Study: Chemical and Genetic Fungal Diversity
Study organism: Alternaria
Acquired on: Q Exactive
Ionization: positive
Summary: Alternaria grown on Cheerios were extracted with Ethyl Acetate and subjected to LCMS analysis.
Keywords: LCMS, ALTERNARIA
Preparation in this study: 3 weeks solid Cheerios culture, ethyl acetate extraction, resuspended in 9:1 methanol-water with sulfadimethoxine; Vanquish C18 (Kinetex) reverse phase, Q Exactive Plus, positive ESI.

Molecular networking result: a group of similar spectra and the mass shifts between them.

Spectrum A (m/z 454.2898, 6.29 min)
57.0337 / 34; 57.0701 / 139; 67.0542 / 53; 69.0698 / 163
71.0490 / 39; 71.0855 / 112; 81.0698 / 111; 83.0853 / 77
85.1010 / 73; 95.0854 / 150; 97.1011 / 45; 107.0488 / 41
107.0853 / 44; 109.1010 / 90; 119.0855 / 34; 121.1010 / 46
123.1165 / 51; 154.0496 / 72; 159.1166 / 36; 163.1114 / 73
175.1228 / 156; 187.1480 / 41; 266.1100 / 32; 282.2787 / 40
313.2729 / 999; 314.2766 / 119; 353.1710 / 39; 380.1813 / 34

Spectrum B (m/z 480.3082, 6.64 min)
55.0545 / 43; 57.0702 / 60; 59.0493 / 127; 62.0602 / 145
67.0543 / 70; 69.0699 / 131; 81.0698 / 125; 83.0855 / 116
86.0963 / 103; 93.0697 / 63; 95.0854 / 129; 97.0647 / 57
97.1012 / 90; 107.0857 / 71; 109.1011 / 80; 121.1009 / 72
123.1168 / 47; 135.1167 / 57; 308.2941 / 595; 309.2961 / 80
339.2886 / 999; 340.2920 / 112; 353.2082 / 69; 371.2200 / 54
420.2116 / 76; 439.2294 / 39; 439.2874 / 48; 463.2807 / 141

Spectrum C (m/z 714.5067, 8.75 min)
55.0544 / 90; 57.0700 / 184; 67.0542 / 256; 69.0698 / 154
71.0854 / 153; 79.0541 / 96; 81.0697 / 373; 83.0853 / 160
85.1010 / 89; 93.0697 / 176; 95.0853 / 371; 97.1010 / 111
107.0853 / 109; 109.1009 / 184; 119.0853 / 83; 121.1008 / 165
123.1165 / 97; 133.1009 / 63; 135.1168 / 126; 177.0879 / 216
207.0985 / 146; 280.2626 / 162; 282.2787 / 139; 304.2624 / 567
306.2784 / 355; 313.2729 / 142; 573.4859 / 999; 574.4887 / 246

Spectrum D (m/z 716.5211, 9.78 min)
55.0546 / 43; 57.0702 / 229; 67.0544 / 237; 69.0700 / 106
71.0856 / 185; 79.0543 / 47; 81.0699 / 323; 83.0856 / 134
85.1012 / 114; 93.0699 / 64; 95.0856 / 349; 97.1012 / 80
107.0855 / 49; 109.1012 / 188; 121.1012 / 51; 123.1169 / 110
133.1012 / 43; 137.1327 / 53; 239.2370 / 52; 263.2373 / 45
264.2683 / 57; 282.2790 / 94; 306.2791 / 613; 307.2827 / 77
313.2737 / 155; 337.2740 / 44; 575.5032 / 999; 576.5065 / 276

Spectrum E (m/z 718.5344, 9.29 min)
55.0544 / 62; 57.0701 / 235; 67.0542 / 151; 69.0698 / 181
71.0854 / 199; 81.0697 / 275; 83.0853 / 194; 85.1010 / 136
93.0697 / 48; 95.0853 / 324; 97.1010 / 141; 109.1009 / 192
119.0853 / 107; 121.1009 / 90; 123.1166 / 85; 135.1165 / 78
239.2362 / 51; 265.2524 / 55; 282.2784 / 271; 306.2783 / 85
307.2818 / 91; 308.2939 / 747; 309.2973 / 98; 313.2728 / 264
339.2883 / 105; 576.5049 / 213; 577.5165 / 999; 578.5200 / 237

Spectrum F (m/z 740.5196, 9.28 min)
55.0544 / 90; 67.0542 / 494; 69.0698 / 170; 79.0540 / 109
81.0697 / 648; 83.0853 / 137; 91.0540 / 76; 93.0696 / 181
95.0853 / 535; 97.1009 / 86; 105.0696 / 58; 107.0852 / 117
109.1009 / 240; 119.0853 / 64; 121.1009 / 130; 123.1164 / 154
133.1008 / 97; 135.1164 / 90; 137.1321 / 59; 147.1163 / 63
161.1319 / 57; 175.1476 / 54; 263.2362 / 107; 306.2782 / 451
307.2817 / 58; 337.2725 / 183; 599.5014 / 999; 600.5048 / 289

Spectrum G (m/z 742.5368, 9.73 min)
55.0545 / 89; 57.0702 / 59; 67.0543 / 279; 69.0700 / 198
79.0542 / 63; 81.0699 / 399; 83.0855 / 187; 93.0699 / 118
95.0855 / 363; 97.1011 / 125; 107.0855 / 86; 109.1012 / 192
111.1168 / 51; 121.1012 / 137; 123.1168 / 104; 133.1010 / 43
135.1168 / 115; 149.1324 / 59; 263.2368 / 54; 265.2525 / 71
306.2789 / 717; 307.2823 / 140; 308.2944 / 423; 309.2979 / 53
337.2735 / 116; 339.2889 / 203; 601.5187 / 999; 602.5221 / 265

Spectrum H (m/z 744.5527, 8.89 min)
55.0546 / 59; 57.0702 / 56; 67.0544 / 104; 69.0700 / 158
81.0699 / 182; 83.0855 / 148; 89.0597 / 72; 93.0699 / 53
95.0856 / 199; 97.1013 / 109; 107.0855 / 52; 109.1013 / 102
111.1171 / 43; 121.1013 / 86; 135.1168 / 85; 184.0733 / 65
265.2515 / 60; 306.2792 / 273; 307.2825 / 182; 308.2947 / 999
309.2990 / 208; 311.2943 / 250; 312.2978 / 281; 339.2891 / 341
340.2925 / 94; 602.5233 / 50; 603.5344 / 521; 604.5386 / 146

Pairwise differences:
G = D +C2H2 (26.0157)
E = D +H2 (2.0134)
F = D +C2 (23.9985)
D = C +H2 (2.0143)
D = A +C18H30O (262.2313)
H = G +H2 (2.0159)
G = B +C18H30O (262.2286)

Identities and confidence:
D: Fragments: 575.5032 C37H67O4+, 306.2791 C20H36NO+. PE 34:2, C39H74NO8P, [M+H]+; phosphatidylethanolamine by its class-specific fragments.
G: Fragments: 601.5187 C39H69O4+, 308.2944 C20H38NO+, 306.2789 C20H36NO+, 81.0699 C6H9+. phosphatidylethanolamine; PE 36:3; C41H76NO8P; [M+H]+. Only the total of carbons and double bonds is known.
E: [M+H]+ of PE 34:1, C39H76NO8P (rule-based lipid annotation). Sum composition; the individual chains are not resolved.
F: Lipid: PE 36:4 (C41H74NO8P, [M+H]+). Only the total of carbons and double bonds is known.
C: phosphatidylethanolamine; PE 34:3; C39H72NO8P; [M+H]+.
A: Fragment formulas: 313.2729 C19H37O3+, 69.0698 C5H9+. Ion formula C21H45NO7P+; adduct and structure open. Confidence 1.00.
H: Ion formula C41H79NO8P+; adduct and structure open. Class: Glycerophospholipids.
B: [M+H]+ of LPE 18:1, C23H46NO7P (rule-based lipid annotation).
